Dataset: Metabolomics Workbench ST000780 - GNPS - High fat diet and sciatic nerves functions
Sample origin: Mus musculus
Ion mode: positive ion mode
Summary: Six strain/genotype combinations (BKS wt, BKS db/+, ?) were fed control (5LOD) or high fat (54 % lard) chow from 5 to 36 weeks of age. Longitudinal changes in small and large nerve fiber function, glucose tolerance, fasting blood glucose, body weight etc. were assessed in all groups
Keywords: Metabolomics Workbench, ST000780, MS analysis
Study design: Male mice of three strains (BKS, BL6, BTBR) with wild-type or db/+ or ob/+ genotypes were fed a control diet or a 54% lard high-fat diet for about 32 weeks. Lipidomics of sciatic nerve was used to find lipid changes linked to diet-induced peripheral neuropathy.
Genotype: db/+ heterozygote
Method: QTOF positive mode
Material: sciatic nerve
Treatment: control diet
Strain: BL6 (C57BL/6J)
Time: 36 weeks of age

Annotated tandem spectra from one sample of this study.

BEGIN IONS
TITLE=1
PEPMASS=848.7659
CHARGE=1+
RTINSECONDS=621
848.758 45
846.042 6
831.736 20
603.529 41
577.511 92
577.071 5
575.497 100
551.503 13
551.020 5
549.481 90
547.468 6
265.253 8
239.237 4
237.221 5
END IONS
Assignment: Ion formula C53H102NO6+; adduct and structure open. Class: Glycerolipids. Estimated probability 1.00.
Peaks: 237.221 C16H29O+; 239.237 C16H31O+; 265.253 C18H33O+; 551.503 C35H67O4+

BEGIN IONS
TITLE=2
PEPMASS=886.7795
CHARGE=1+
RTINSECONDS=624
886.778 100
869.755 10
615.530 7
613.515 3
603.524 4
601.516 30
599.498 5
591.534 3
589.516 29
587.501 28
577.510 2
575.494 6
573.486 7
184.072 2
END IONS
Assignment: [M+NH4]+ of TG 53:4, C56H100O6 (rule-based lipid annotation).
Peaks: 573.486 C37H65O4+; 587.501 C38H67O4+; 589.516 C38H69O4+; 591.534 C38H71O4+; 601.516 C39H69O4+; 869.755 C56H101O6+ (NH3 lost); 886.778 precursor

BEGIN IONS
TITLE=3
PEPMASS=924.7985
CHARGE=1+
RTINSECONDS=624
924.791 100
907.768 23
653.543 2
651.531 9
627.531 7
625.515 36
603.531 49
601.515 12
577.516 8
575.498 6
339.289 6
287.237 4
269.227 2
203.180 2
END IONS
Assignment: Formula only (level 4): ion C59H106NO6+; adduct uncertain.
Peaks: 203.180 C15H23+; 269.227 C20H29+; 287.237 C20H31O+; 339.289 C21H39O3+; 577.516 C37H69O4+; 627.531 C41H71O4+

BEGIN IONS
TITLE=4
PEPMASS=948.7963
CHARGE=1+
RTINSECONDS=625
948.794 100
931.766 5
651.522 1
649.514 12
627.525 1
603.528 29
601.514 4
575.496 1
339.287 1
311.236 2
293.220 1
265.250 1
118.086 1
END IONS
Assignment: Precursor ion composition C61H106NO6+; no structure assigned.
Peaks: 311.236 C22H31O+; 948.794 precursor

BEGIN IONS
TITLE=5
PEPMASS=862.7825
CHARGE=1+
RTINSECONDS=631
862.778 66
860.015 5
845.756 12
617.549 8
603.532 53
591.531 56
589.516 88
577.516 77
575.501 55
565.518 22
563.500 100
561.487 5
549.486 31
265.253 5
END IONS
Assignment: Lipid: TG 51:2 (C54H100O6, [M+NH4]+). Sum composition; the individual chains are not resolved.
Peaks: 265.253 C18H33O+; 549.486 C35H65O4+; 561.487 C36H65O4+; 565.518 C36H69O4+; 575.501 C37H67O4+; 577.516 C37H69O4+; 589.516 C38H69O4+; 591.531 C38H71O4+; 603.532 C39H71O4+; 617.549 C40H73O4+; 845.756 C54H101O6+ (NH3 lost); 862.778 precursor

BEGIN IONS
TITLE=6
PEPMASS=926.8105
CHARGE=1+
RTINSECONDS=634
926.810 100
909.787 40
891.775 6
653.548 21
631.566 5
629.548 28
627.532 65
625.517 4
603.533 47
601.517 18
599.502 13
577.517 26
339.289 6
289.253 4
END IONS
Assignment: Level 3: TG 56:5 | C59H104O6 | [M+NH4]+.
Peaks: 289.253 C20H33O+; 339.289 C21H39O3+; 577.517 C37H69O4+; 599.502 C39H67O4+; 601.517 C39H69O4+; 603.533 C39H71O4+; 625.517 C41H69O4+; 627.532 C41H71O4+; 629.548 C41H73O4+; 631.566 C41H75O4+; 653.548 C43H73O4+; 891.775 C59H103O5+ (H2O + NH3 lost); 909.787 C59H105O6+ (NH3 lost); 926.810 precursor

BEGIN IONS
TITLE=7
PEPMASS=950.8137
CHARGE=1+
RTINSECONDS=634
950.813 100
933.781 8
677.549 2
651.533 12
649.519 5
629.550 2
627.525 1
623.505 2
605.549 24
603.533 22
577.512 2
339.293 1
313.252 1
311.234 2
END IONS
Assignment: Ion formula C61H108NO6+; adduct and structure open. Estimated probability 0.99.
Peaks: 313.252 C22H33O+; 603.533 C39H71O4+; 605.549 C39H73O4+; 623.505 C41H67O4+; 629.550 C41H73O4+; 649.519 C43H69O4+; 651.533 C43H71O4+; 677.549 C45H73O4+; 950.813 precursor

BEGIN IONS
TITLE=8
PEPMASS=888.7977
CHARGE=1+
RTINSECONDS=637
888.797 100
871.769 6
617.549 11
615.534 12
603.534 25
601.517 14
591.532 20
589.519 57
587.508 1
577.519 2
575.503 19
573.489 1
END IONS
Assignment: Lipid: TG 53:3 (C56H102O6, [M+NH4]+).
Peaks: 575.503 C37H67O4+; 589.519 C38H69O4+; 591.532 C38H71O4+; 601.517 C39H69O4+; 603.534 C39H71O4+; 615.534 C40H71O4+; 617.549 C40H73O4+; 888.797 precursor

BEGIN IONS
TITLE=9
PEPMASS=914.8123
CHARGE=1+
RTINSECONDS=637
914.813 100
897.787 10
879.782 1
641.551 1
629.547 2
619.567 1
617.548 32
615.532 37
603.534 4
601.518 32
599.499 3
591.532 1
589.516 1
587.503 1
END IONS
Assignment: Lipid: TG 55:4 (C58H104O6, [M+NH4]+).
Peaks: 601.518 C39H69O4+; 603.534 C39H71O4+; 615.532 C40H71O4+; 617.548 C40H73O4+; 897.787 C58H105O6+ (NH3 lost); 914.813 precursor

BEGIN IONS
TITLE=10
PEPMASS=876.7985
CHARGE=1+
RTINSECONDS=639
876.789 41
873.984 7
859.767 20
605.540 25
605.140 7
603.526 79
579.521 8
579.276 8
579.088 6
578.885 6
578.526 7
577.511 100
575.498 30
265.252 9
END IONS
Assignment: Ion formula C55H106NO6+; adduct and structure open. Class: Glycerolipids. Estimated probability 0.99.
Peaks: 265.252 C18H33O+

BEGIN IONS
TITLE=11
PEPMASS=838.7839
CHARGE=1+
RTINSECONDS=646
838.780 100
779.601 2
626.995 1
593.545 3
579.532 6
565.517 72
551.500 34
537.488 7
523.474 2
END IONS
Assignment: Lipid: TG 49:0 (C52H100O6, [M+NH4]+).
Peaks: 537.488 C34H65O4+; 565.517 C36H69O4+; 579.532 C37H71O4+; 838.780 precursor

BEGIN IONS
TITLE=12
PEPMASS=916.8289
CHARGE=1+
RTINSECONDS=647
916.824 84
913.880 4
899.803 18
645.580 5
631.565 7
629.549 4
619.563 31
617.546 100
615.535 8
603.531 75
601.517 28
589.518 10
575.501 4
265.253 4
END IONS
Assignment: triacylglycerol; TG 55:3; C58H106O6; [M+NH4]+.
Peaks: 589.518 C38H69O4+; 601.517 C39H69O4+; 615.535 C40H71O4+; 619.563 C40H75O4+; 631.565 C41H75O4+; 645.580 C42H77O4+; 899.803 C58H107O6+ (NH3 lost)

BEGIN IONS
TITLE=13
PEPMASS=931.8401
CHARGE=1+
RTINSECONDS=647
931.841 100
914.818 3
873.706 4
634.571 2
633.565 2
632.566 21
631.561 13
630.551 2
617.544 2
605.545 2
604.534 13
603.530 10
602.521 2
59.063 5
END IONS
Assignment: Ion formula C58H111N2O6+; adduct and structure open. This ion alone may not settle the call. Estimated probability 0.97.
Peaks: 603.530 C34H71N2O6+; 604.534 C38H70NO4+; 605.545 C34H73N2O6+; 617.544 C35H73N2O6+; 630.551 C40H72NO4+; 631.561 C36H75N2O6+; 632.566 C40H74NO4+; 914.818 C58H108NO6+ (NH3 lost); 931.841 precursor

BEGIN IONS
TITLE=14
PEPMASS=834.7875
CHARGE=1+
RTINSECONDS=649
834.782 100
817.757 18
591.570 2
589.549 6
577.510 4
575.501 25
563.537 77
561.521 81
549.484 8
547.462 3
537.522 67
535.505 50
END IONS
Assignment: Formula only (level 4): ion C53H104NO5+; adduct uncertain.
Peaks: 537.522 C35H69O3+; 561.521 C37H69O3+; 563.537 C37H71O3+

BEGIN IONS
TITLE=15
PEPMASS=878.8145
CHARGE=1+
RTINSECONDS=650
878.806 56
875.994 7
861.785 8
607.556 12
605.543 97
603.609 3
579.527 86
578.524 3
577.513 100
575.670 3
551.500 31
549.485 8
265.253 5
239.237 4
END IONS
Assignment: Formula only (level 4): ion C55H108NO6+; adduct uncertain.
Peaks: 265.253 C18H33O+; 549.485 C35H65O4+

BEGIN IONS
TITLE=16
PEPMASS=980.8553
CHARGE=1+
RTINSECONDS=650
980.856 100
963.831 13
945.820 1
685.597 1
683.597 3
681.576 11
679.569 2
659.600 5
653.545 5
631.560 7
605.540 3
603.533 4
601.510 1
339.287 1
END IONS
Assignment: Formula only (level 4): ion C63H114NO6+; adduct uncertain.
Peaks: 603.533 C39H71O4+; 659.600 C43H79O4+; 679.569 C45H75O4+; 683.597 C45H79O4+; 980.856 precursor

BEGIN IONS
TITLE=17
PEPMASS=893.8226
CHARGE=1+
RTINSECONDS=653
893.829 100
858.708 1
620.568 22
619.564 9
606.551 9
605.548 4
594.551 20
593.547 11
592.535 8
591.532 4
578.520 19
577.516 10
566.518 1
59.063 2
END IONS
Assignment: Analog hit: TG 51:1 | [M+NH4]+ | delta +29.0265 | +CH3N. Formula C55H105NO6, [M+NH4]+. The scaffold is a hypothesis.
Peaks: 566.518 C35H68NO4+; 578.520 C36H68NO4+; 592.535 C37H70NO4+; 606.551 C38H72NO4+; 893.829 precursor

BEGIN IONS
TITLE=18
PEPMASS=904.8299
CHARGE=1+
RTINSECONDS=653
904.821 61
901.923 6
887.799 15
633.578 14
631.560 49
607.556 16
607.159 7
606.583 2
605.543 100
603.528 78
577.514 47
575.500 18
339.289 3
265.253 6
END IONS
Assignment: Formula only (level 4): ion C57H110NO6+; adduct uncertain.
Peaks: 265.253 C18H33O+; 575.500 C37H67O4+; 633.578 C41H77O4+

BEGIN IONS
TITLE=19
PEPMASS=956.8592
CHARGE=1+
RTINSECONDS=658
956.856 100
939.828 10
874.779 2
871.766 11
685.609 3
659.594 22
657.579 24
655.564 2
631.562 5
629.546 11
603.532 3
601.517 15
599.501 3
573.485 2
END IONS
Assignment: Level 4: C61H114NO6+.
Peaks: 573.485 C37H65O4+; 599.501 C39H67O4+; 601.517 C39H69O4+; 603.532 C39H71O4+; 655.564 C43H75O4+; 657.579 C43H77O4+; 659.594 C43H79O4+; 685.609 C45H81O4+; 956.856 precursor

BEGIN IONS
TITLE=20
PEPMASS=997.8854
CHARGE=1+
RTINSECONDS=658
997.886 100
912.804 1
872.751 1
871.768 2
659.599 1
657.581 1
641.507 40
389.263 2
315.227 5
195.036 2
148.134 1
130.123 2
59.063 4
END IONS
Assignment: Ion formula C63H117N2O6+; adduct and structure open. This ion alone may not settle the call. Estimated probability 0.95.
Peaks: 130.123 C7H16NO+; 315.227 C16H31N2O4+; 997.886 precursor

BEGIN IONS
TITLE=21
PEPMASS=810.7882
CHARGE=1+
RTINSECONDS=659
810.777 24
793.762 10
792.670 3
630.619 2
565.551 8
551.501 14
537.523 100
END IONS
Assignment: Best ion formula, uncertain: C51H104NO5+.
Peaks: 537.523 C35H69O3+; 793.762 C51H101O5+ (NH3 lost)

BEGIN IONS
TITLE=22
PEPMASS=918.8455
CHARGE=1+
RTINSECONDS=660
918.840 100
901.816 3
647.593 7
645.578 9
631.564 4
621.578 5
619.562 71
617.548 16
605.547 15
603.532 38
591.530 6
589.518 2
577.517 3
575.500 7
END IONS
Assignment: triacylglycerol; TG 55:2; C58H108O6; [M+NH4]+.
Peaks: 575.500 C37H67O4+; 577.517 C37H69O4+; 603.532 C39H71O4+; 605.547 C39H73O4+; 617.548 C40H73O4+; 619.562 C40H75O4+; 621.578 C40H77O4+; 631.564 C41H75O4+; 918.840 precursor

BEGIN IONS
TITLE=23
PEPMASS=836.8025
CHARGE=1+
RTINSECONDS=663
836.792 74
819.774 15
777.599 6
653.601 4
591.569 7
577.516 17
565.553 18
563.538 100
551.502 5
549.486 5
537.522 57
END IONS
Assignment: Best ion formula, uncertain: C53H106NO5+.
Peaks: 537.522 C35H69O3+; 551.502 C35H67O4+; 563.538 C37H71O3+; 565.553 C37H73O3+; 591.569 C39H75O3+

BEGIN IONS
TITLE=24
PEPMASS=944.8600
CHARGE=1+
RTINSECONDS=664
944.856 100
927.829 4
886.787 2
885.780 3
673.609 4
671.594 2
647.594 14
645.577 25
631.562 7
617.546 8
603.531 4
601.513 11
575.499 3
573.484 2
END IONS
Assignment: triacylglycerol; TG 57:3; C60H110O6; [M+NH4]+.
Peaks: 603.531 C39H71O4+; 647.594 C42H79O4+; 671.594 C44H79O4+; 886.787 C56H104NO6+ (C4H10 lost); 944.856 precursor

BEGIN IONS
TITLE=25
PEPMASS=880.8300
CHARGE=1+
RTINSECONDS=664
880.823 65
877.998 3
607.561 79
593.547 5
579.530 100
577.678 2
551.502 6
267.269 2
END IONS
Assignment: triacylglycerol; TG 52:0; C55H106O6; [M+NH4]+.
Peaks: 551.502 C35H67O4+

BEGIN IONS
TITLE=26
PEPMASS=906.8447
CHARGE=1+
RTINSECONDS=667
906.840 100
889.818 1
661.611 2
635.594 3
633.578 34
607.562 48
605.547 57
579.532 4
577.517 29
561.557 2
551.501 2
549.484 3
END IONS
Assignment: Lipid: TG 54:1 (C57H108O6, [M+NH4]+).
Peaks: 577.517 C37H69O4+; 579.532 C37H71O4+; 605.547 C39H73O4+; 633.578 C41H77O4+; 635.594 C41H79O4+

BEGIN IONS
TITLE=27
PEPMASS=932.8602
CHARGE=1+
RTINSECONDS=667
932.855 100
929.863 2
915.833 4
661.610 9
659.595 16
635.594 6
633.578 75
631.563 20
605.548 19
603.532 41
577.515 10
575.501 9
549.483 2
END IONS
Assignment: Level 3: TG 56:2 | C59H110O6 | [M+NH4]+.
Peaks: 575.501 C37H67O4+; 603.532 C39H71O4+; 605.548 C39H73O4+; 631.563 C41H75O4+; 635.594 C41H79O4+; 659.595 C43H79O4+; 661.610 C43H81O4+; 915.833 C59H111O6+ (NH3 lost)

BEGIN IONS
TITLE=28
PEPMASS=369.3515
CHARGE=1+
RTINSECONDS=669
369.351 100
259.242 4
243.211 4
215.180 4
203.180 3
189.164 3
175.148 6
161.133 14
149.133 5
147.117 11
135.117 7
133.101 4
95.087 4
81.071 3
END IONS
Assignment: Ion formula C27H45+; adduct and structure open. Estimated probability 1.00.
Peaks: 95.087 C7H11+; 133.101 C10H13+; 135.117 C10H15+; 147.117 C11H15+; 149.133 C11H17+; 161.133 C12H17+; 175.148 C13H19+; 189.164 C14H21+; 203.180 C15H23+; 215.180 C16H23+; 243.211 C18H27+; 259.242 C19H31+; 369.351 precursor

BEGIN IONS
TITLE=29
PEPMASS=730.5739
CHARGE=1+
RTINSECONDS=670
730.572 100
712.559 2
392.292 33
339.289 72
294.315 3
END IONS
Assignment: Ion formula C41H81NO7P+; adduct and structure open. Estimated probability 1.00.
Peaks: 339.289 C21H39O3+; 392.292 C20H43NO4P+; 730.572 precursor

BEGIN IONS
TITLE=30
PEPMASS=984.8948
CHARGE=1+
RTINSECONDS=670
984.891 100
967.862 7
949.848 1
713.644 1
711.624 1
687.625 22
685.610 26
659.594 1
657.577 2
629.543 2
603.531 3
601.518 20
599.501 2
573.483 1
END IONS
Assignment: Ion formula C63H118NO6+; adduct and structure open. Class: Glycerolipids. Estimated probability 0.99.
Peaks: 599.501 C39H67O4+; 601.518 C39H69O4+; 685.610 C45H81O4+; 687.625 C45H83O4+; 713.644 C47H85O4+; 984.891 precursor
